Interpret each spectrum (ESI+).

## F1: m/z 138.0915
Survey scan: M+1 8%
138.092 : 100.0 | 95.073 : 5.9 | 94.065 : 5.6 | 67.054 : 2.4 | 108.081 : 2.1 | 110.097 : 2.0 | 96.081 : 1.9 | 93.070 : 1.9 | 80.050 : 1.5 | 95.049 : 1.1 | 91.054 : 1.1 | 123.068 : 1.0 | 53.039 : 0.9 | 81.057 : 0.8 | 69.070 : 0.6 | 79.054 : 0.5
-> C8H12NO+; most likely C8H11NO as [M+H]+. No structure assigned. Estimated probability 0.99. Eluted at 3.1 min. Collision energy 57.
Peak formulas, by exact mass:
53.039: C4H5+ (loss of C4H7NO)
67.054: C5H7+ (loss of C3H5NO)
69.070: C5H9+ (loss of C3H3NO)
79.054: C6H7+ (loss of C2H5NO)
80.050: C5H6N+ (loss of C3H6O)
91.054: C7H7+ (loss of CH5NO)
93.070: C7H9+ (loss of CH3NO)
94.065: C6H8N+ (loss of C2H4O)
95.049: C6H7O+ (loss of C2H5N)
96.081: C6H10N+ (loss of C2H2O)
108.081: C7H10N+ (loss of CH2O)
110.097: C7H12N+ (loss of CO)
123.068: C7H9NO+•
138.092: C8H12NO+ (precursor)

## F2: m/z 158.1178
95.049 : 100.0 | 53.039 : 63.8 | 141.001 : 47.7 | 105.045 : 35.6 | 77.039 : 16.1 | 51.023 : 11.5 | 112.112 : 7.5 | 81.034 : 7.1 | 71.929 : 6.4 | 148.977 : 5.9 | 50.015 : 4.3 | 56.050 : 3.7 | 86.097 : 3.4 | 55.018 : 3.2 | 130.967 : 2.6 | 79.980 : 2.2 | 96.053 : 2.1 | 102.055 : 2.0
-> Composition C8H16NO2+; not identified further. Estimated probability 0.98. Eluted at 2.0 min. Collision energy 57.
Peak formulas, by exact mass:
51.023: C4H3+ (loss of C4H13NO2)
53.039: C4H5+ (loss of C4H11NO2)
77.039: C6H5+ (loss of C2H11NO2)
81.034: C5H5O+ (loss of C3H11NO)
95.049: C6H7O+ (loss of C2H9NO)
112.112: C7H14N+ (loss of CH2O2)

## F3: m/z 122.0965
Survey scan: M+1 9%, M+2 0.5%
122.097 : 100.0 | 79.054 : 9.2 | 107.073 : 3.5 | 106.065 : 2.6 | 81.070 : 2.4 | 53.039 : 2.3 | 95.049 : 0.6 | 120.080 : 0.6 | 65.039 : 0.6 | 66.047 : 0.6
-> Composition C8H12N+; not identified further. Class: Pyridines and derivatives. Estimated probability 1.00. Eluted at 1.9 min. Collision energy 57.
Peak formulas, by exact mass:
53.039: C4H5+ (loss of C4H7N)
65.039: C5H5+ (loss of C3H7N)
79.054: C6H7+ (loss of C2H5N)
81.070: C6H9+ (loss of C2H3N)
106.065: C7H8N+ (loss of CH4)
107.073: C7H9N+•
122.097: C8H12N+ (precursor)

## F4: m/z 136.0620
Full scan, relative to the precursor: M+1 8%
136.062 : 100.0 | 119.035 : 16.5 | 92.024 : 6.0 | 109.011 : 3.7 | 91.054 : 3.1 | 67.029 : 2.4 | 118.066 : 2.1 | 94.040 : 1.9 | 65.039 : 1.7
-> Composition C5H6N5+; not identified further. Estimated probability 1.00. Eluted at 4.5 min. Collision energy 57.
Peak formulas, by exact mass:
67.029: C3H3N2+ (loss of C2H3N3)
92.024: C4H2N3+ (loss of CH4N2)
94.040: C4H4N3+ (loss of CH2N2)
119.035: C5H3N4+ (loss of NH3)
136.062: C5H6N5+ (precursor)

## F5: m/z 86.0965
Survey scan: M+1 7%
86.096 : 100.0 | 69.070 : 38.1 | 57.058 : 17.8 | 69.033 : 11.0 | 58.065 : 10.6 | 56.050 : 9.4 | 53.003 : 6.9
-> Composition C5H12N+; not identified further. Estimated probability 1.00. Eluted at 2.3 min. Collision energy 57.
Peak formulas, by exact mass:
56.050: C3H6N+ (loss of C2H6)
58.065: C3H8N+ (loss of C2H4)
69.070: C5H9+ (loss of NH3)
86.096: C5H12N+ (precursor)

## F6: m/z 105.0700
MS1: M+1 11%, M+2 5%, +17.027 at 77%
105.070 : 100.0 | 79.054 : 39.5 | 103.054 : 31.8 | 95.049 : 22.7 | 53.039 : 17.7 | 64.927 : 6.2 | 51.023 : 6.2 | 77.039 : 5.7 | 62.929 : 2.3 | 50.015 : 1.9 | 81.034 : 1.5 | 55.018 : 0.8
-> Composition C8H9+; not identified further. Estimated probability 1.00. Eluted at 4.6 min. Collision energy 57.
Peak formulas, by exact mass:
51.023: C4H3+ (loss of C4H6)
53.039: C4H5+ (loss of C4H4)
77.039: C6H5+ (loss of C2H4)
79.054: C6H7+ (loss of C2H2)
105.070: C8H9+ (precursor)

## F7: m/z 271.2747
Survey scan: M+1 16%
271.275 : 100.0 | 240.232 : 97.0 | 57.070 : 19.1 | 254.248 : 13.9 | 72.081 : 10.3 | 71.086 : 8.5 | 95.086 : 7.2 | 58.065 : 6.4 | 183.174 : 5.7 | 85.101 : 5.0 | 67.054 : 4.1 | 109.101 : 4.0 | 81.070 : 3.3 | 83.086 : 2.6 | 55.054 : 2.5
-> Composition C16H35N2O+; not identified further. Estimated probability 1.00. Eluted at 3.0 min. Collision energy 57.
Peak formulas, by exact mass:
57.070: C4H9+
58.065: C3H8N+
67.054: C5H7+
71.086: C5H11+
72.081: C4H10N+ (loss of C12H25NO)
85.101: C6H13+ (loss of C10H22N2O)
95.086: C7H11+ (loss of C9H24N2O)
109.101: C8H13+ (loss of C8H22N2O)
183.174: C12H23O+ (loss of C4H12N2)
240.232: C15H30NO+ (loss of CH5N)
254.248: C16H32NO+ (loss of NH3)
271.275: C16H35N2O+ (precursor)

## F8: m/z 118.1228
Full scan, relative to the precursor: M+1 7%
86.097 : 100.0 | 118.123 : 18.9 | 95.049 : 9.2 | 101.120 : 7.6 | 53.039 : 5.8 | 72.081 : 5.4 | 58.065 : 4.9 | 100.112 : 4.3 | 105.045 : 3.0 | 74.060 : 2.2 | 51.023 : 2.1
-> Composition C6H16NO+; not identified further. Estimated probability 1.00. Eluted at 3.8 min. Collision energy 57.
Peak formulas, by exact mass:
53.039: C4H5+ (loss of C2H11NO)
58.065: C3H8N+ (loss of C3H8O)
72.081: C4H10N+ (loss of C2H6O)
86.097: C5H12N+ (loss of CH4O)
100.112: C6H14N+ (loss of H2O)
118.123: C6H16NO+ (precursor)

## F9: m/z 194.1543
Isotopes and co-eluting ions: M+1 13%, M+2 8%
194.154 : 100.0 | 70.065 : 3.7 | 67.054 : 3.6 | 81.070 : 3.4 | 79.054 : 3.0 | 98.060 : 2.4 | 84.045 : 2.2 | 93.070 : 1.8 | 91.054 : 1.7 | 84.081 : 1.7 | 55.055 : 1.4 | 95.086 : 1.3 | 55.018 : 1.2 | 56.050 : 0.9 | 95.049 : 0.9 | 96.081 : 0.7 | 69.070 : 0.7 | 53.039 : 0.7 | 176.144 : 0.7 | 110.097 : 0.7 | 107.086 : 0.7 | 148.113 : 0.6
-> C12H20NO+; most likely C12H19NO as [M+H]+. No structure assigned. Estimated probability 0.86. Eluted at 2.5 min. Collision energy 57.
Ranked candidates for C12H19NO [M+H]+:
0.15 1-azatricyclo[7.3.1.05,13]tridecan-2-one, O=C1CCC2CCCC3CCCN1C32
0.06 4-methyl-9-azatricyclo[7.3.0.03,5]dodecan-8-one, CC1C2CCC(=O)N3CCCC3CC12
0.05 C=CCC1CCCC(=O)N2CCCC12
0.74 something else
Peak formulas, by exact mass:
53.039: C4H5+ (loss of C8H15NO)
55.018: C3H3O+ (loss of C9H17N)
55.055: C4H7+ (loss of C8H13NO)
56.050: C3H6N+ (loss of C9H14O)
67.054: C5H7+ (loss of C7H13NO)
69.070: C5H9+ (loss of C7H11NO)
70.065: C4H8N+ (loss of C8H12O)
79.054: C6H7+ (loss of C6H13NO)
81.070: C6H9+ (loss of C6H11NO)
84.045: C4H6NO+ (loss of C8H14)
84.081: C5H10N+ (loss of C7H10O)
91.054: C7H7+ (loss of C5H13NO)
93.070: C7H9+ (loss of C5H11NO)
95.049: C6H7O+ (loss of C6H13N)
95.086: C7H11+ (loss of C5H9NO)
96.081: C6H10N+ (loss of C6H10O)
98.060: C5H8NO+ (loss of C7H12)
107.086: C8H11+ (loss of C4H9NO)
110.097: C7H12N+ (loss of C5H8O)
148.113: C10H14N+ (loss of C2H6O)
176.144: C12H18N+ (loss of H2O)
194.154: C12H20NO+ (precursor)

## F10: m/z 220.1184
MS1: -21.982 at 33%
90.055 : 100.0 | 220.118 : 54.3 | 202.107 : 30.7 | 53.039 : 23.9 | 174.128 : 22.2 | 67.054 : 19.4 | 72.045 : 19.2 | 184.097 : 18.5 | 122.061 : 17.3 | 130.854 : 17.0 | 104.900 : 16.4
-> pantothenic acid, CC(C)(CO)C(O)C(=O)NCCC(=O)O; C9H17NO5, [M+H]+. No standard was run. Estimated probability 0.96. Eluted at 3.3 min. Collision energy 57.
Ranked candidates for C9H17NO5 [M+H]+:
0.96 pantothenic acid, CC(C)(CO)C(O)C(=O)NCCC(=O)O
0.04 something else
Peak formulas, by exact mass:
53.039: C4H5+ (loss of C5H13NO5)
67.054: C5H7+ (loss of C4H11NO5)
72.045: C3H6NO+ (loss of C6H12O4)
90.055: C3H8NO2+ (loss of C6H10O3)
122.061: C7H8NO+ (loss of C2H10O4)
184.097: C9H14NO3+ (loss of 2 H2O)
202.107: C9H16NO4+ (loss of H2O)
220.118: C9H18NO5+ (precursor)

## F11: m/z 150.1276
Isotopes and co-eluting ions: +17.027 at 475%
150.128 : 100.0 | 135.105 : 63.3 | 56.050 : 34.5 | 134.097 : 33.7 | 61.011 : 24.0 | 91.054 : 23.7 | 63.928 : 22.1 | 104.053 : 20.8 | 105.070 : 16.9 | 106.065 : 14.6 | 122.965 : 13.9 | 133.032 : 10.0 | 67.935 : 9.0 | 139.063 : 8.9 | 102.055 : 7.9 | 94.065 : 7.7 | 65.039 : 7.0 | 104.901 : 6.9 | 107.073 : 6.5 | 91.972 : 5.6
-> Composition C10H16N+; not identified further. Estimated probability 1.00. Eluted at 2.8 min. Collision energy 57.
Peak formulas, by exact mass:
56.050: C3H6N+ (loss of C7H10)
65.039: C5H5+ (loss of C5H11N)
91.054: C7H7+ (loss of C3H9N)
94.065: C6H8N+ (loss of C4H8)
105.070: C8H9+ (loss of C2H7N)
106.065: C7H8N+ (loss of C3H8)
107.073: C7H9N+•
134.097: C9H12N+ (loss of CH4)
135.105: C9H13N+•
150.128: C10H16N+ (precursor)

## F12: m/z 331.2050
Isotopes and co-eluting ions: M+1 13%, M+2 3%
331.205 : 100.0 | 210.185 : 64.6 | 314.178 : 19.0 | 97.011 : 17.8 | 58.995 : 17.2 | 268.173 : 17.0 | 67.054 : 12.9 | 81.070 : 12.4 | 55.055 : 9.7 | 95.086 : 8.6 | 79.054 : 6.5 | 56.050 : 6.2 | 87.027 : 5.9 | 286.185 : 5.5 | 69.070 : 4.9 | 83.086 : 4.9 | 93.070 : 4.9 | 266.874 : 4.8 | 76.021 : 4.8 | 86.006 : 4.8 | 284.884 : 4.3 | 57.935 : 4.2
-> C16H31N2O3S+; most likely C16H30N2O3S as [M+H]+. No structure assigned. Estimated probability 0.83. Eluted at 4.3 min. Collision energy 57.
Peak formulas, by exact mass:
55.055: C4H7+
56.050: C3H6N+
58.995: C2H3S+
67.054: C5H7+
69.070: C5H9+
76.021: C2H6NS+
79.054: C6H7+
81.070: C6H9+
83.086: C6H11+
86.006: C3H4NS+
87.027: C4H7S+
93.070: C7H9+
95.086: C7H11+
97.011: C5H5S+
210.185: C13H24NO+ (loss of C3H7NO2S)
268.173: C15H26NOS+ (loss of CH5NO2)
286.185: C15H28NO2S+ (loss of CH3NO)
314.178: C16H28NO3S+ (loss of NH3)
331.205: C16H31N2O3S+ (precursor)

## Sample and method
Species named by the depositors: Eggerthella lenta
Acquired on: Thermo Q Exactive HF hybrid Orbitrap
Sample: sample: HR_c_TP4i_2; time: 56; strain: c
Title: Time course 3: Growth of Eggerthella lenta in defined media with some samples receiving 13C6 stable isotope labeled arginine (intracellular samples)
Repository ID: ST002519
